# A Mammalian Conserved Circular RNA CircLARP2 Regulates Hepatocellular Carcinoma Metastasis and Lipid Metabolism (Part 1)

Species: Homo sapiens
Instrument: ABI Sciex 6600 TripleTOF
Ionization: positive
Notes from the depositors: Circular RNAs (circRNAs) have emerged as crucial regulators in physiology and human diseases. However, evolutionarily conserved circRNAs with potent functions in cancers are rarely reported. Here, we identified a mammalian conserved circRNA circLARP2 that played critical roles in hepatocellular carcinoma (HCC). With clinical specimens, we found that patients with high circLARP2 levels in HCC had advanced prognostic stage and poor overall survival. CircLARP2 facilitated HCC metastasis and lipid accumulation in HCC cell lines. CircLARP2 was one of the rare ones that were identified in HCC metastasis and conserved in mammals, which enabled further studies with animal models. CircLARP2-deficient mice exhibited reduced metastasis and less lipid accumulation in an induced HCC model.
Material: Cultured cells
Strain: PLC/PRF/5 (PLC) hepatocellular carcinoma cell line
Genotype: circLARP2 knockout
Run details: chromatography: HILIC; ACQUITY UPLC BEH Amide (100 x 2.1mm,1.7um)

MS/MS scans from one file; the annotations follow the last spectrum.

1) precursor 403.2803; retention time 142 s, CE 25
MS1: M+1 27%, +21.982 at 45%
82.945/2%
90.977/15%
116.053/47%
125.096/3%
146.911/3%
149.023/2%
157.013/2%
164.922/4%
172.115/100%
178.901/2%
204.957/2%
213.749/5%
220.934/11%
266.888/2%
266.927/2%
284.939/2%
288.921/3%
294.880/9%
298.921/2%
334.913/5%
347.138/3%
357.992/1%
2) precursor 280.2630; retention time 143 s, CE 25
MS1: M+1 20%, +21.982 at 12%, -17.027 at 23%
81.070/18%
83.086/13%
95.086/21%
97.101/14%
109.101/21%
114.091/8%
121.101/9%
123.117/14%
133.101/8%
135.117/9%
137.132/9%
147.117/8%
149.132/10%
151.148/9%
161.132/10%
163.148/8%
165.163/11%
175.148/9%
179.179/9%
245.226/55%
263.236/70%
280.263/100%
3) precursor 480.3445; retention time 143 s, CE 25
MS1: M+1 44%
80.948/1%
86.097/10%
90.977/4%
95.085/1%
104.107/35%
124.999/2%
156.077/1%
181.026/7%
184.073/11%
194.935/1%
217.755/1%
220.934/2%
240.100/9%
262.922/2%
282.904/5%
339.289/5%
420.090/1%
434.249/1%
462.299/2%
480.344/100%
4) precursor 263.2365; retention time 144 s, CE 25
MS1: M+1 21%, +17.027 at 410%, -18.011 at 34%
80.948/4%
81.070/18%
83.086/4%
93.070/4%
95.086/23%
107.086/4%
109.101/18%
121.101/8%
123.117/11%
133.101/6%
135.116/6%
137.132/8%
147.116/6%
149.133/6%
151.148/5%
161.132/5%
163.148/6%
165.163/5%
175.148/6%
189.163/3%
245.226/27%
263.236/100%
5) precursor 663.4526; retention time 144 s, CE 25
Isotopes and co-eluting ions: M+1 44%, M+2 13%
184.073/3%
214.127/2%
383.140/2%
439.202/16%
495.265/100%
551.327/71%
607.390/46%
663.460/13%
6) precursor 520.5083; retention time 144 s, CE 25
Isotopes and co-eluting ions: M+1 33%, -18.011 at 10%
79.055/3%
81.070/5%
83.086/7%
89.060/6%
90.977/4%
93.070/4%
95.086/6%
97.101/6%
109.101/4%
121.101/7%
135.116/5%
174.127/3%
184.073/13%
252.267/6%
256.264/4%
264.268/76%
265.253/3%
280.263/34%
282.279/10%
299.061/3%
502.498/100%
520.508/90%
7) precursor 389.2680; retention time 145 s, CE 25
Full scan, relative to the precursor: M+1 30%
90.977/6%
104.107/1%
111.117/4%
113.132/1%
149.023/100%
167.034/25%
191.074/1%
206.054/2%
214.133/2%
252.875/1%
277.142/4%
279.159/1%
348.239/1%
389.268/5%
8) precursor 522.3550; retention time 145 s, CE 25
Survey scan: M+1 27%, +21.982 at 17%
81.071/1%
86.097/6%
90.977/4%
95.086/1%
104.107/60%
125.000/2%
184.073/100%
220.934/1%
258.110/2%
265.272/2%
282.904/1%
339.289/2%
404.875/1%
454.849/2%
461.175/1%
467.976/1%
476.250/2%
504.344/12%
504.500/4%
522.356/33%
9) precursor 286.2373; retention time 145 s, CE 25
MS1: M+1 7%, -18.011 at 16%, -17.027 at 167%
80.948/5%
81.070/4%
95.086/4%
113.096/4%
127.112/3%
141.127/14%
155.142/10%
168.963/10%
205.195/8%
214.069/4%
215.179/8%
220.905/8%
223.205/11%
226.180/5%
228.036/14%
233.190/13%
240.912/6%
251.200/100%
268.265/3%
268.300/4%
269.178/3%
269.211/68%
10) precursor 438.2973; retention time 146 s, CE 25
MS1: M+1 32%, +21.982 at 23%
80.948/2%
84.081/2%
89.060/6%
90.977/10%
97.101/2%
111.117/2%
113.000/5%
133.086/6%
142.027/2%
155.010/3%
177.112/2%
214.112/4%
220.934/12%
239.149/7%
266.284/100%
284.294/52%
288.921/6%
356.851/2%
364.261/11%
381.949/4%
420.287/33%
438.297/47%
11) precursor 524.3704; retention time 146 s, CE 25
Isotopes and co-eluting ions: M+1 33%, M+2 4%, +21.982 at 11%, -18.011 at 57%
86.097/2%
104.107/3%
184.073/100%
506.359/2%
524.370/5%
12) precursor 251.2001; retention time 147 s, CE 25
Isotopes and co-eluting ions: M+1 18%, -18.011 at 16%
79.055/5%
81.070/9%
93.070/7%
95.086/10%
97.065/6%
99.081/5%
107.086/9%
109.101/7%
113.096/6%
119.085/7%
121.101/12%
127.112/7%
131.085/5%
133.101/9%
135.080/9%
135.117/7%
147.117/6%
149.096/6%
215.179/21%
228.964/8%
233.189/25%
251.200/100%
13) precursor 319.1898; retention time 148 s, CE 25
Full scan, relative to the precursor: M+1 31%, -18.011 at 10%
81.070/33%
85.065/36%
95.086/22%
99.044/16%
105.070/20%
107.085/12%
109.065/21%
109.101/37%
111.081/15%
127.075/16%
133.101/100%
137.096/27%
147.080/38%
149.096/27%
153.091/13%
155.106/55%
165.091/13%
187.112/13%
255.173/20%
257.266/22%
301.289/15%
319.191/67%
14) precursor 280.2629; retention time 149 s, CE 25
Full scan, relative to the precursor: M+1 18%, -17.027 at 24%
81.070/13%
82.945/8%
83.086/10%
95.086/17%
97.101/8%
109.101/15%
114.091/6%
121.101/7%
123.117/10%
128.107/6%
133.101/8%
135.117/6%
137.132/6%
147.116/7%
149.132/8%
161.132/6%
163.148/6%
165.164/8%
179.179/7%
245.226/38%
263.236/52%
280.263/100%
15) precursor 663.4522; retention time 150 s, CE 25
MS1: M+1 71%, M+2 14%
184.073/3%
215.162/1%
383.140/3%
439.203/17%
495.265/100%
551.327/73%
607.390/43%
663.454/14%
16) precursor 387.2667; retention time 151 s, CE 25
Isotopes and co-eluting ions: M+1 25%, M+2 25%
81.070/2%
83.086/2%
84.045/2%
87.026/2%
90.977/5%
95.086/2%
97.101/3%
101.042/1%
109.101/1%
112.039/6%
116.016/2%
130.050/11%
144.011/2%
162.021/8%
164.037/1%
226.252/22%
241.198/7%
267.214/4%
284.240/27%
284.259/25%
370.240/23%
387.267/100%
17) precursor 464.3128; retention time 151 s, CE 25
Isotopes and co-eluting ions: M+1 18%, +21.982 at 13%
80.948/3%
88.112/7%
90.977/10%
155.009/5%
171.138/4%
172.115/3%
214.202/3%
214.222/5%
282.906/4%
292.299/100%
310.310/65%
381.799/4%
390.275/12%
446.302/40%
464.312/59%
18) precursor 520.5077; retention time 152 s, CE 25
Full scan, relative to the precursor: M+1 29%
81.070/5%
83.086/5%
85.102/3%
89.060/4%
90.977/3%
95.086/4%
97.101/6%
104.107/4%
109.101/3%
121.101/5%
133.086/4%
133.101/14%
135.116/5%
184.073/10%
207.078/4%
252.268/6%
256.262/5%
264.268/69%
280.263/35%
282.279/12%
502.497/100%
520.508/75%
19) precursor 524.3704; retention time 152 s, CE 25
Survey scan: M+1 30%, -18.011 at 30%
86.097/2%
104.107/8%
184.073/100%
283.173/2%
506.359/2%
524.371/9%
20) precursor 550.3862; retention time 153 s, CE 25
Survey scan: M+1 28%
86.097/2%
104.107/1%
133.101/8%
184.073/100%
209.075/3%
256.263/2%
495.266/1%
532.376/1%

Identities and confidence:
1 (403.2803): Unknown.
2 (280.2630): Composition C18H34NO+; not identified further.
3 (480.3445): Assigned ions: 339.289 C21H39O3+, 240.100 C8H19NO5P+, 184.073 C5H15NO4P+, 181.026 C5H10O5P+, 104.107 C5H14NO+, 86.097 C5H12N+. Likely formula C24H50NO6P ([M+H]+, ion C24H51NO6P+).
4 (263.2365): Composition C18H31O+; not identified further.
5 (663.4526): C42H63O4P, seen as [M+H]+. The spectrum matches Tris(2,4-di-tert-butylphenyl)phosphate, CC(C)(C)c1ccc(OP(=O)(Oc2ccc(C(C)(C)C)cc2C(C)(C)C)Oc2ccc(C(C)(C)C)cc2C(C)(C)C)c(C(C)(C)C)c1 (MSI level 2).
6 (520.5083): Peaks explained: 502.498 C34H64NO+, 282.279 C18H36NO+, 280.263 C18H34NO+, 264.268 C18H34N+, 121.101 C9H13+, 83.086 C6H11+. Fragments are those of a ceramide. Mass fits Cer 18:1;O2/16:0, C34H67NO3, as [M+H-H2O]+. Double-bond positions are not determined.
7 (389.2680): Composition C24H37O4+; not identified further. Likely class: Benzene and substituted derivatives.
8 (522.3550): lysophosphatidylcholine; LPC 18:1; C26H52NO7P; [M+H]+.
9 (286.2373): Assigned ions: 269.211 C16H29O3+, 251.200 C16H27O2+. Likely formula C16H28O3 ([M+NH4]+, ion C16H32NO3+).
10 (438.2973): Peaks explained: 420.287 C21H43NO5P+, 364.261 C18H39NO4P+, 284.294 C18H38NO+, 266.284 C18H36N+, 155.010 C3H8O5P+, 97.101 C7H13+. C21H44NO6P, [M+H]+: LPE O-16:1 or an isomer (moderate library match).
11 (524.3704): Composition C26H55NO7P+; not identified further.
12 (251.2001): Composition C16H27O2+; not identified further.
13 (319.1898): Composition C19H27O4+; not identified further.
14 (280.2629): Peaks explained: 263.236 C18H31O+, 245.226 C18H29+. Composition C18H34NO+; not identified further.
15 (663.4522): Fragment formulas: 607.390 C38H56O4P+, 551.327 C34H48O4P+, 495.265 C30H40O4P+, 439.203 C26H32O4P+. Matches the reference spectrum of Tris(2,4-di-tert-butylphenyl)phosphate. Formula C42H63O4P, ion [M+H]+, structure CC(C)(C)c1ccc(OP(=O)(Oc2ccc(C(C)(C)C)cc2C(C)(C)C)Oc2ccc(C(C)(C)C)cc2C(C)(C)C)c(C(C)(C)C)c1.
16 (387.2667): Main product ions: 284.259 C17H34NO2+, 284.240 C17H34NS+. Likely formula C20H38N2O3S ([M+H]+, ion C20H39N2O3S+).
Candidates for C20H38N2O3S [M+H]+, with the chance of each: 0.19 CCCCCCCCCCCCCCC1NC(C(=O)NCC(=O)O)CS1 (in silico); 0.81 not listed
17 (464.3128): [M+H]+ of LPE O-18:2, C23H46NO6P.
18 (520.5077): Peaks explained: 502.497 C34H64NO+, 264.268 C18H34N+. [M+H-H2O]+ of Cer 18:1;O2/16:0, C34H67NO3 (rule-based lipid annotation).
19 (524.3704): Fragment formulas: 184.073 C5H15NO4P+, 104.107 C5H14NO+. LPC 18:0, C26H54NO7P, [M+H]+; lysophosphatidylcholine by its class-specific fragments. Branching and the place of the chain on the backbone are not determined.
20 (550.3862): [M+H]+ of LPC 20:1, C28H56NO7P.
